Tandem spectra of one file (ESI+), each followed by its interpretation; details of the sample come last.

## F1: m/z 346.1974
S (> 50 %): 229.1182 [C10H17N2O4+], 201.1232 [C9H17N2O3+], 199.1803 [C11H23N2O+]
M (15–50 %): 233.1131 [C9H17N2O5+], 183.1127 [C9H15N2O2+]
W (≤ 15 %): 304.1288, 247.1288 [C10H19N2O5+ (loss of C5H9NO)], 227.1752 [C12H23N2O2+], 169.1335 [C9H17N2O+], 102.0549 [C4H8NO2+]
Interpretation: Ion C15H28N3O6+, likely [M+H]+ of C15H27N3O6; structure open. Estimated probability 0.98. It comes off at 81 s.
Chance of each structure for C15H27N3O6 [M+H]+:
  0.10 Glu-Val-Val, CC(C)C(NC(=O)C(NC(=O)C(N)CCC(=O)O)C(C)C)C(=O)O
  0.05 Val-Glu-Val, CC(C)C(N)C(=O)NC(CCC(=O)O)C(=O)NC(C(=O)O)C(C)C
  0.85 other

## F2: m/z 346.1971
S (> 50 %): 185.1647 [C10H21N2O+]
M (15–50 %): 213.1596 [C11H21N2O2+]
W (≤ 15 %): 247.1287 [C10H19N2O5+ (loss of C5H9NO)], 233.1131 [C9H17N2O5+], 229.1182 [C10H17N2O4+], 216.0978 [C8H14N3O4+], 201.1232 [C9H17N2O3+], 186.1681, 129.1021
Interpretation: Ion C15H28N3O6+, likely [M+H]+ of C15H27N3O6; structure open. Estimated probability 1.00. It comes off at 39 s.
Chance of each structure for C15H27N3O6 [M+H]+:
  0.06 Leu-Val-Asp, CC(C)CC(N)C(=O)NC(C(=O)NC(CC(=O)O)C(=O)O)C(C)C
  0.05 Ile-Val-Asp, CCC(C)C(N)C(=O)NC(C(=O)NC(CC(=O)O)C(=O)O)C(C)C
  0.04 Val-Leu-Asp, CC(C)CC(NC(=O)C(N)C(C)C)C(=O)NC(CC(=O)O)C(=O)O
  0.85 other

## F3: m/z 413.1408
S (> 50 %): 281.0991 [C10H13N6O4+], 162.0410 [C6H4N5O+], 136.0617 [C5H6N5+]
M (15–50 %): 120.0655 [C4H10NO3+]
W (≤ 15 %): 343.1973, 282.1032, 141.1021
Interpretation: Formula C15H20N6O8, ion [M+H]+. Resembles N6-Threonylcarbamoyladenosine (CC(O)C(NC(=O)Nc1ncnc2c1ncn2C1OC(CO)C(O)C1O)C(=O)O) but not peak for peak; possibly an isomer. It comes off at 107 s.

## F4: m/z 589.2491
S (> 50 %): 295.1287 [C14H19N2O5+], 166.0862 [C9H12NO2+]
M (15–50 %): 120.0807 [C8H10N+]
W (≤ 15 %): 296.1322, 278.1021 [C14H16NO5+], 232.0967 [C13H14NO3+], 167.0894
Interpretation: Composition C28H37N4O10+; not identified further. Likely class: Carboxylic acids and derivatives. Estimated probability 1.00. It comes off at 93 s.

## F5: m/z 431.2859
S (> 50 %): 233.1494 [C10H21N2O4+], 199.1439 [C10H19N2O2+], 171.1491 [C9H19N2O+]
M (15–50 %): 215.1389 [C10H19N2O3+], 213.1596 [C11H21N2O2+], 185.1647 [C10H21N2O+]
W (≤ 15 %): 312.2278 [C16H30N3O3+], 219.1338 [C9H19N2O4+], 199.1801 [C11H23N2O+], 136.0617
Interpretation: Ion C20H39N4O6+, likely [M+H]+ of C20H38N4O6; structure open. Estimated probability 0.99. It comes off at 115 s.

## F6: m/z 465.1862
S (> 50 %): 465.1866 [C22H29N2O9+ precursor], 303.1337 [C16H19N2O4+], 285.1231 [C16H17N2O3+]
M (15–50 %): 447.1758 [C22H27N2O8+ (loss of H2O)], 251.1500, 223.1553
W (≤ 15 %): 304.1371, 219.1491 [C13H19N2O+], 215.1390 [C10H19N2O3+], 201.0869 [C8H13N2O4+]
Interpretation: Ion C22H29N2O9+, likely [M+H]+ of C22H28N2O9; structure open. Estimated probability 0.91. It comes off at 106 s.

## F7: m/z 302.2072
S (> 50 %): 199.1803 [C11H23N2O+], 171.1491 [C9H19N2O+]
M (15–50 %): 227.1754 [C12H23N2O2+ (loss of C2H5NO2)], 201.1232 [C9H17N2O3+], 199.1440 [C10H19N2O2+], 189.1233 [C8H17N2O3+]
W (≤ 15 %): 185.1647 [C10H21N2O+], 129.1021 [C6H13N2O+], 128.1069 [C7H14NO+], 102.0913 [C5H12NO+]
Interpretation: Best ion formula, uncertain: C14H28N3O4+. Estimated probability 0.60. It comes off at 81 s.
Chance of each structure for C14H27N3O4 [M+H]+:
  0.14 Leu-Ile-Gly, CCC(C)C(NC(=O)C(N)CC(C)C)C(=O)NCC(=O)O
  0.86 other

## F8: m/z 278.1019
S (> 50 %): 278.1020 [C14H16NO5+ precursor], 232.0966 [C13H14NO3+ (loss of CH2O2)]
M (15–50 %): 131.0490 [C9H7O+], 120.0807 [C8H10N+]
W (≤ 15 %): 233.1008, 186.0912 [C12H12NO+ (loss of C2H4O4)], 149.0596 [C9H9O2+], 107.0491, 103.0541 [C8H7+]
Interpretation: Ion C14H16NO5+, likely [M+H]+ of C14H15NO5; structure open. Likely class: Carboxylic acids and derivatives. Estimated probability 0.84. It comes off at 93 s.
Chance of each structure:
  0.17 O=C(O)C1CCC(=O)N1C(Cc1ccccc1)C(=O)O as [M+H]+ (in silico)
  0.07 2-[[(1R)-1-carboxy-2-phenylethyl]amino]pentanedioic acid, O=C(O)CCC(NC(Cc1ccccc1)C(=O)O)C(=O)O as [M+H-H2O]+
  0.05 O=C(O)C1CC(=O)N(C(Cc2ccccc2)C(=O)O)C1 as [M+H]+
  0.04 CC(=CC(=O)O)C(=O)NC(Cc1ccccc1)C(=O)O as [M+H]+
  0.67 other

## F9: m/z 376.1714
S (> 50 %): 247.1287 [C10H19N2O5+], 118.0862 [C5H12NO2+]
M (15–50 %): 230.1023 [C10H16NO5+], 214.1073 [C10H16NO4+], 201.1232 [C9H17N2O3+], 184.0968 [C9H14NO3+], 130.0498 [C5H8NO3+]
W (≤ 15 %): 341.1705, 293.1494, 148.0603 [C5H10NO4+]
Interpretation: Ion C15H26N3O8+, likely [M+H]+ of C15H25N3O8; structure open. Estimated probability 0.97. It comes off at 42 s.
Chance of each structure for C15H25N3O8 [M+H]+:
  0.13 CC(C)C(NC(=O)CCC(NC(=O)CCC(N)C(=O)O)C(=O)O)C(=O)O (in silico)
  0.87 other

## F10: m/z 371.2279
S (> 50 %): 258.1447 [C11H20N3O4+], 187.1076 [C8H15N2O3+], 129.1021 [C6H13N2O+]
M (15–50 %): 371.2279 [C17H31N4O5+ precursor], 240.1341 [C11H18N3O3+], 229.1546 [C11H21N2O3+], 211.1439 [C11H19N2O2+], 201.1231 [C9H17N2O3+], 183.1492 [C10H19N2O+], 169.0971 [C8H13N2O2+]
Interpretation: Ion C17H31N4O5+, likely [M+H]+ of C17H30N4O5; structure open. Estimated probability 0.93. It comes off at 89 s.

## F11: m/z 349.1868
S (> 50 %): 349.1868 [C17H25N4O4+ precursor]
M (15–50 %): 249.1708 [C13H21N4O+], 232.1443 [C13H18N3O+], 190.1224 [C12H16NO+]
W (≤ 15 %): 314.1497 [C17H20N3O3+ (loss of H2O + NH3)], 290.1385 [C16H20NO4+ (loss of CH5N3)], 289.1544 [C16H21N2O3+ (loss of CH4N2O)], 272.1279 [C16H18NO3+ (loss of CH7N3O)], 173.0960 [C12H13O+], 172.1119 [C12H14N+]
Interpretation: Ion C17H25N4O4+, likely [M+H]+ of C17H24N4O4; structure open. Estimated probability 0.98. It comes off at 135 s.

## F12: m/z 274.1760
S (> 50 %): 143.0815 [C6H11N2O2+], 115.0866 [C5H11N2O+]
M (15–50 %): 203.1390 [C9H19N2O3+ (loss of C3H5NO)], 132.1018 [C6H14NO2+]
W (≤ 15 %): 157.1335 [C8H17N2O+], 157.0971, 129.1021, 128.1069
Interpretation: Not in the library, but it fragments like Ala-Ala-Ala (CC(N)C(=O)NC(C)C(=O)NC(C)C(=O)O) offset by +42.0470 = +C3H6. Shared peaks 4, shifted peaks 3. That gives C12H23N3O4 ([M+H]+). The scaffold is a hypothesis. It comes off at 57 s.

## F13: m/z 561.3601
S (> 50 %): 561.3598 [C25H49N6O8+ precursor], 319.2334 [C14H31N4O4+], 243.1335 [C11H19N2O4+], 201.1229 [C9H17N2O3+]
W (≤ 15 %): 443.2493 [C20H35N4O7+], 401.2388 [C18H33N4O6+], 361.2439 [C16H33N4O5+], 244.1371, 183.1125 [C9H15N2O2+], 165.1020 [C9H13N2O+]
Interpretation: [M+H]+, C25H48N6O8, C(N)CCCCN(O)C(=O)CCC(=O)NCCCCCN(O)C(=O)CCC(=O)NCCCCCN(O)C(C)=O, deferoxamine [level 2]. It comes off at 134 s.

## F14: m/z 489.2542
S (> 50 %): 261.1444 [C11H21N2O5+], 132.1019 [C6H14NO2+]
W (≤ 15 %): 262.1480, 259.0922, 246.1449, 244.1179 [C11H18NO5+], 243.1339 [C11H19N2O4+], 198.1123 [C10H16NO3+], 147.0764 [C5H11N2O3+], 130.0498 [C5H8NO3+]
Interpretation: Composition C21H37N4O9+; not identified further. Estimated probability 0.96. It comes off at 59 s.

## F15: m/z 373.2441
S (> 50 %): 203.1390 [C9H19N2O3+], 171.1127 [C8H15N2O2+], 143.1179 [C7H15N2O+]
M (15–50 %): 242.1496 [C11H20N3O3+], 185.1283 [C9H17N2O2+], 157.1335 [C8H17N2O+], 132.1019 [C6H14NO2+], 129.1021 [C6H13N2O+]
W (≤ 15 %): 199.1804 [C11H23N2O+], 189.1233 [C8H17N2O3+]
Interpretation: Ion C17H33N4O5+, likely [M+H]+ of C17H32N4O5; structure open. Estimated probability 0.99. It comes off at 133 s.

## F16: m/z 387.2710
S (> 50 %): 387.2712 [C17H35N6O4+ precursor]
W (≤ 15 %): 370.2446 [C17H32N5O4+ (loss of NH3)], 288.2027 [C12H26N5O3+ (loss of C5H9NO)], 274.1871 [C11H24N5O3+], 271.1763 [C12H23N4O3+], 270.1922 [C12H24N5O2+], 256.1764 [C11H22N5O2+], 225.1709 [C11H21N4O+], 211.1555 [C10H19N4O+], 157.1083 [C6H13N4O+]
Interpretation: Ion C17H35N6O4+, likely [M+H]+ of C17H34N6O4; structure open. Likely class: Polypeptides. Estimated probability 0.99. It comes off at 55 s.
Chance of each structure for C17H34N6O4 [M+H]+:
  0.13 Arg-Val-Ile, CCC(C)C(NC(=O)C(NC(=O)C(N)CCCN=C(N)N)C(C)C)C(=O)O
  0.87 other

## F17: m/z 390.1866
S (> 50 %): 261.1444 [C11H21N2O5+], 132.1019 [C6H14NO2+]
M (15–50 %): 355.1862, 307.1650, 244.1178 [C11H18NO5+], 198.1123 [C10H16NO3+]
W (≤ 15 %): 262.1479, 243.1339 [C11H19N2O4+], 241.0818 [C10H13N2O5+], 130.0498 [C5H8NO3+]
Interpretation: Ion C16H28N3O8+, likely [M+H]+ of C16H27N3O8; structure open. Estimated probability 0.98. It comes off at 90 s.

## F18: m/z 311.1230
S (> 50 %): 182.0811 [C9H12NO3+], 165.0546 [C9H9O3+], 136.0757 [C8H10NO+]
M (15–50 %): 294.0970 [C14H16NO6+ (loss of NH3)], 180.0879
W (≤ 15 %): 311.1226 [C14H19N2O6+ precursor], 248.0916 [C13H14NO4+ (loss of CH5NO2)], 202.0861 [C12H12NO2+], 130.0498 [C5H8NO3+], 120.0807
Interpretation: Tentative: Glutamyltyrosine (C14H18N2O6, [M+H]+), NC(CCC(O)=NC(Cc1ccc(O)cc1)C(=O)O)C(=O)O, or a close isomer. It comes off at 36 s.

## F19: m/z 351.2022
S (> 50 %): 351.2025 [C17H27N4O4+ precursor], 251.1864 [C13H23N4O+]
M (15–50 %): 192.1381 [C12H18NO+]
W (≤ 15 %): 317.1495, 292.1541 [C16H22NO4+ (loss of CH5N3)], 252.1902, 217.1335 [C13H17N2O+], 200.1068 [C13H14NO+], 174.1276 [C12H16N+], 157.1011 [C12H13+]
Interpretation: Ion C17H27N4O4+, likely [M+H]+ of C17H26N4O4; structure open. Estimated probability 0.83. It comes off at 123 s.
Chance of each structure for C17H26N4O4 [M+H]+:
  0.21 NC(N)=NCCCC(O)C(Cc1ccccc1)NC(=O)CCC(=O)O (in silico)
  0.79 other

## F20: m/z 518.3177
S (> 50 %): 518.3182 [C23H44N5O8+ precursor], 200.0916 [C9H14NO4+]
M (15–50 %): 319.2338 [C14H31N4O4+], 201.1231 [C9H17N2O3+]
W (≤ 15 %): 400.2077 [C18H30N3O7+], 318.2022 [C14H28N3O5+], 301.1392 [C13H21N2O6+], 201.0951, 182.0811 [C9H12NO3+], 100.0756 [C5H10NO+]
Interpretation: Ion C23H44N5O8+, likely [M+H]+ of C23H43N5O8; structure open. Estimated probability 0.99. It comes off at 125 s.
Chance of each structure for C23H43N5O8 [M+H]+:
  0.09 NCCCCCN(O)C(=O)CCC(=O)NCCCCCN(O)C(=O)CCC(=O)NCCCCC(=O)O (in silico)
  0.08 CC(C)C(NC(=O)CCC(=O)N(O)CCCCCNC(=O)CCC(=O)N(O)CCCCCN)C(=O)O (in silico)
  0.83 other

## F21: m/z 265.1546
S (> 50 %): 166.0862 [C9H12NO2+ (loss of C5H9NO)]
M (15–50 %): 137.0457, 130.0498 [C5H8NO3+], 120.0807 [C8H10N+]
W (≤ 15 %): 265.1545 [C14H21N2O3+ precursor], 219.1491 [C13H19N2O+ (loss of CH2O2)], 167.0896, 147.0763 [C5H11N2O3+], 136.0757 [C8H10NO+], 129.0658 [C5H9N2O2+]
Interpretation: Ion C14H21N2O3+, likely [M+H]+ of C14H20N2O3; structure open. Estimated probability 0.96. It comes off at 105 s.

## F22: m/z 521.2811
S (> 50 %): 261.1444 [C11H21N2O5+], 132.1018 [C6H14NO2+]
W (≤ 15 %): 262.1479, 244.1179 [C11H18NO5+], 198.1123 [C10H16NO3+], 145.0495
Interpretation: Composition C22H41N4O10+; not identified further. Likely class: Carboxylic acids and derivatives. Estimated probability 0.99. It comes off at 64 s.

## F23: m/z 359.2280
S (> 50 %): 341.2183 [C16H29N4O4+ (loss of H2O)], 201.1232 [C9H17N2O3+], 197.1283 [C10H17N2O2+], 196.1443 [C10H18N3O+], 185.1647 [C10H21N2O+], 183.1127 [C9H15N2O2+], 145.0495 [C6H9O4+], 132.1019 [C6H14NO2+], 118.0862 [C5H12NO2+]
M (15–50 %): 224.1393 [C11H18N3O2+]
Interpretation: Ion C16H31N4O5+, likely [M+H]+ of C16H30N4O5; structure open. Estimated probability 0.95. It comes off at 110 s.

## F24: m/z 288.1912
S (> 50 %): 189.1232 [C8H17N2O3+ (loss of C5H9NO)], 157.0972 [C7H13N2O2+], 129.1021 [C6H13N2O+]
M (15–50 %): 143.1179 [C7H15N2O+], 132.1018 [C6H14NO2+]
W (≤ 15 %): 243.1702 [C12H23N2O3+ (loss of CH3NO)], 175.1188, 175.1077 [C7H15N2O3+], 171.1127 [C8H15N2O2+], 130.0651 [C9H8N+]
Interpretation: Ion C13H26N3O4+, likely [M+H]+ of C13H25N3O4; structure open. Estimated probability 1.00. It comes off at 119 s.
Chance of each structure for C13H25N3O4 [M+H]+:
  0.16 Val-Gly-Ile, CCC(C)C(NC(=O)CNC(=O)C(N)C(C)C)C(=O)O
  0.04 Val-Gly-Leu, CC(C)CC(NC(=O)CNC(=O)C(N)C(C)C)C(=O)O
  0.80 other

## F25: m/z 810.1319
S (> 50 %): 303.1371
M (15–50 %): 428.0365
W (≤ 15 %): 304.1405, 261.1447, 201.0690, 159.0586 [C6H11N2OS+], 136.0618 [C5H6N5+ protonated adenine]
Interpretation: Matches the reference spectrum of Acetyl-CoA. Formula C23H38N7O17P3S, ion [M+H]+, structure CC(=O)SCCNC(=O)CCNC(=O)C(O)C(C)(C)COP(=O)(O)OP(=O)(O)OCC1OC(n2cnc3c(N)ncnc32)C(O)C1OP(=O)(O)O. It comes off at 63 s.

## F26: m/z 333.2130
S (> 50 %): 215.1026 [C9H15N2O4+]
M (15–50 %): 333.2130 [C14H29N4O5+ precursor], 119.1178 [C5H15N2O+], 102.0913 [C5H12NO+]
W (≤ 15 %): 315.1447, 216.1051, 201.1232 [C9H17N2O3+], 187.1439 [C9H19N2O2+], 112.0392, 100.0392 [C4H6NO2+]
Interpretation: Ion C14H29N4O5+, likely [M+H]+ of C14H28N4O5; structure open. Estimated probability 0.96. It comes off at 102 s.
Chance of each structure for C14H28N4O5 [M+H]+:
  0.18 NCCCCCN(O)C(=O)CCC(=O)NCCCCC[N+](=O)[O-] (in silico)
  0.82 other

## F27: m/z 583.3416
S (> 50 %): 583.3425 [C25H48N6NaO8+ precursor]
M (15–50 %): 483.2425 [C20H36N4NaO8+]
W (≤ 15 %): 484.2461, 463.2662, 423.2230, 383.2267 [C16H32N4NaO5+], 323.2053, 283.1263 [C11H20N2NaO5+], 223.1049 [C9H16N2NaO3+], 183.1103 [C7H16N2NaO2+]
Interpretation: [M+Na]+ of C25H48N6O8: deferoxamine, CC(=O)N(O)CCCCCNC(=O)CCC(=O)N(O)CCCCCNC(=O)CCC(=O)N(O)CCCCCN, or an isomer much like it. Likely class: Fatty Acyls. Estimated probability 0.98. It comes off at 136 s.
Chance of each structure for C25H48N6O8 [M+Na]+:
  0.35 deferoxamine, CC(=O)N(O)CCCCCNC(=O)CCC(=O)N(O)CCCCCNC(=O)CCC(=O)N(O)CCCCCN
  0.10 CCCC(CNC(=O)CCC(=O)N(O)CCCCCN)N(O)C(=O)CCC(=O)NCCCCCN(O)C(C)=O
  0.09 CCC(=O)N(C(=O)N(O)CCCCCN)C(CC)CCN(O)C(=O)CCC(=O)NCCCCCN(O)C(C)=O
  0.08 CC(=O)ONCCCCCNC(=O)CCC(=O)N(O)CCCCCNC(=O)CCC(=O)N(O)CCCCCN
  0.38 other

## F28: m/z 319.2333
S (> 50 %): 201.1232 [C9H17N2O3+]
M (15–50 %): 319.2338 [C14H31N4O4+ precursor]
W (≤ 15 %): 202.1267, 165.1022 [C9H13N2O+], 154.0862 [C8H12NO2+], 119.1179 [C5H15N2O+], 102.0913 [C5H12NO+], 100.0392 [C4H6NO2+]
Interpretation: Ion C14H31N4O4+, likely [M+H]+ of C14H30N4O4; structure open. Estimated probability 0.90. It comes off at 135 s.
Chance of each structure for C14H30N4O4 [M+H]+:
  0.17 NCCCCCN(O)C(=O)CCC(=O)NCCCCCNO (in silico)
  0.04 NCCCCCN(O)C(=O)CCC(=O)N(O)CCCCCN (in silico)
  0.79 other

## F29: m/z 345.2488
S (> 50 %): 227.1389 [C11H19N2O3+]
M (15–50 %): 345.2493 [C16H33N4O4+ precursor], 185.1284 [C9H17N2O2+]
W (≤ 15 %): 228.1430, 201.1232 [C9H17N2O3+], 185.1648 [C10H21N2O+], 168.1018 [C9H14NO2+], 129.1021 [C6H13N2O+], 128.1069 [C7H14NO+], 118.0861 [C5H12NO2+]
Interpretation: Ion C16H33N4O4+, likely [M+H]+ of C16H32N4O4; structure open. Estimated probability 0.95. It comes off at 47 s.
Chance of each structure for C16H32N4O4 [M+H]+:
  0.19 CC(=O)NCCCCCNC(=O)CCC(=O)N(O)CCCCCN (in silico)
  0.81 other

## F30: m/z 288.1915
S (> 50 %): 171.1127 [C8H15N2O2+], 143.1179 [C7H15N2O+]
M (15–50 %): 189.1232 [C8H17N2O3+ (loss of C5H9NO)], 118.0862 [C5H12NO2+]
W (≤ 15 %): 288.1895 [C13H26N3O4+ precursor], 242.1863, 144.1211, 144.1018, 129.1021 [C6H13N2O+], 126.0913 [C7H12NO+]
Interpretation: Ion C13H26N3O4+, likely [M+H]+ of C13H25N3O4; structure open. Estimated probability 0.90. It comes off at 65 s.
Chance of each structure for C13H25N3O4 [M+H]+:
  0.06 Gly-Leu-Val, CC(C)CC(NC(=O)CN)C(=O)NC(C(=O)O)C(C)C
  0.04 Gly-Ile-Val, CCC(C)C(NC(=O)CN)C(=O)NC(C(=O)O)C(C)C
  0.90 other

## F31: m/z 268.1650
S (> 50 %): 268.1653 [C13H22N3O3+ precursor], 226.1548 [C11H20N3O2+ (loss of C2H2O)], 209.1283 [C11H17N2O2+ (loss of C2H5NO)]
W (≤ 15 %): 250.1549, 227.1585, 210.1318
Interpretation: Ion C13H22N3O3+, likely [M+H]+ of C13H21N3O3; structure open. Estimated probability 0.95. It comes off at 67 s.
Chance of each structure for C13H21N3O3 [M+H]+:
  0.21 CC(=O)NCCCCC1NC(=O)C2CCCN2C1=O (in silico)
  0.79 other

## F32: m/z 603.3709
S (> 50 %): 603.3709 [C27H51N6O9+ precursor], 419.2497 [C18H35N4O7+], 385.2443
M (15–50 %): 503.3548 [C23H47N6O6+], 267.1337 [C13H19N2O4+], 219.1338 [C9H19N2O4+], 201.1231 [C9H17N2O3+], 185.1283 [C9H17N2O2+]
W (≤ 15 %): 301.1391 [C13H21N2O6+], 168.1018 [C9H14NO2+]
Interpretation: Ion C27H51N6O9+, likely [M+H]+ of C27H50N6O9; structure open. Estimated probability 0.99. It comes off at 133 s.
Chance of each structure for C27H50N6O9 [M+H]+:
  0.12 NCCCCCNC(=O)CCC(=O)N(O)CCCCCNC(=O)CCC(=O)N(O)CCCCCNC(=O)CCC(=O)O (in silico)
  0.88 other

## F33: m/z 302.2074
S (> 50 %): 185.1647 [C10H21N2O+]
M (15–50 %): 213.1596 [C11H21N2O2+ (loss of C3H7NO2)], 199.1803 [C11H23N2O+], 189.1232 [C8H17N2O3+]
W (≤ 15 %): 227.1752 [C12H23N2O2+ (loss of C2H5NO2)], 203.1389 [C9H19N2O3+ (loss of C5H9NO)], 186.1681, 159.1127, 116.0705 [C5H10NO2+]
Interpretation: Ion C14H28N3O4+, likely [M+H]+ of C14H27N3O4; structure open. Estimated probability 0.99. It comes off at 57 s.

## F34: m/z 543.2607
S (> 50 %): 283.1263 [C11H20N2NaO5+]
M (15–50 %): 154.0838 [C6H13NNaO2+]
W (≤ 15 %): 284.1299, 265.1158 [C11H18N2NaO4+], 152.0318 [C5H7NNaO3+]
Interpretation: Composition C22H40N4NaO10+; not identified further. Likely class: Carboxylic acids and derivatives. Estimated probability 0.99. It comes off at 61 s.

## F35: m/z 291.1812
S (> 50 %): 291.1814 [C15H23N4O2+ precursor]
M (15–50 %): 232.1331 [C14H18NO2+ (loss of CH5N3)]
W (≤ 15 %): 274.1548 [C15H20N3O2+ (loss of NH3)], 257.1283, 256.1443 [C15H18N3O+ (loss of H2O + NH3)], 232.1443 [C13H18N3O+ (loss of C2H5NO)], 231.1492 [C14H19N2O+ (loss of CH4N2O)], 214.1227 [C14H16NO+ (loss of CH7N3O)], 173.0961 [C12H13O+], 172.1120 [C12H14N+]
Interpretation: Ion C15H23N4O2+, likely [M+H]+ of C15H22N4O2; structure open. Estimated probability 0.94. It comes off at 130 s.

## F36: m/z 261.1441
S (> 50 %): 132.1018 [C6H14NO2+]
M (15–50 %): 261.1444 [C11H21N2O5+ precursor], 244.1178 [C11H18NO5+ (loss of NH3)], 243.1338 [C11H19N2O4+ (loss of H2O)], 201.1232 [C9H17N2O3+ (loss of C2H4O2)], 198.1123 [C10H16NO3+ (loss of CH5NO2)], 161.1284 [C7H17N2O2+], 136.0756 [C8H10NO+], 130.0498 [C5H8NO3+]
W (≤ 15 %): 102.0913 [C5H12NO+]
Interpretation: Composition C11H21N2O5+; not identified further. Likely class: Carboxylic acids and derivatives. Estimated probability 1.00. It comes off at 89 s.

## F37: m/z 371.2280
S (> 50 %): 371.2287 [C17H31N4O5+ precursor]
M (15–50 %): 187.1077 [C8H15N2O3+], 147.1128 [C6H15N2O2+], 130.0863 [C6H12NO2+], 129.1022 [C6H13N2O+]
W (≤ 15 %): 269.1320, 227.1027 [C10H15N2O4+], 197.1283 [C10H17N2O2+], 173.0921 [C7H13N2O3+], 129.0658 [C5H9N2O2+]
Interpretation: Ion C17H31N4O5+, likely [M+H]+ of C17H30N4O5; structure open. Estimated probability 0.94. It comes off at 37 s.
Chance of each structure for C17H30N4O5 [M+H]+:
  0.24 Pyroglutamylisoleucyllysine, CCC(C)C(NC(=O)C1CCC(=O)N1)C(=O)NC(CCCCN)C(=O)O
  0.18 PyroGlu-Leu-Lys, CC(C)CC(NC(=O)C1CCC(=O)N1)C(=O)NC(CCCCN)C(=O)O
  0.58 other

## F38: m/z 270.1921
S (> 50 %): 270.1923 [C12H24N5O2+ precursor]
M (15–50 %): 211.1440 [C11H19N2O2+ (loss of CH5N3)]
W (≤ 15 %): 253.1657 [C12H21N4O2+ (loss of NH3)], 242.1974 [C11H24N5O+ (loss of CO)], 225.1708 [C11H21N4O+ (loss of CH3NO)], 212.1478, 183.1492 [C10H19N2O+ (loss of C2H5N3O)], 182.1653, 157.1084 [C6H13N4O+], 112.0868
Interpretation: Composition C12H24N5O2+; not identified further. Likely class: Carboxylic acids and derivatives. Estimated probability 1.00. It comes off at 40 s.

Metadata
Instrument: Q Exactive
Preparation in this study: Strains grown 14 days at 28 C on solid ISP-2 in 96-deep-well plates, extracted with methanol by sonication, dried, redissolved in 50% methanol. Kinetex C18 UHPLC, Q Exactive, positive mode DDA.
Run type: pooled QC
Method: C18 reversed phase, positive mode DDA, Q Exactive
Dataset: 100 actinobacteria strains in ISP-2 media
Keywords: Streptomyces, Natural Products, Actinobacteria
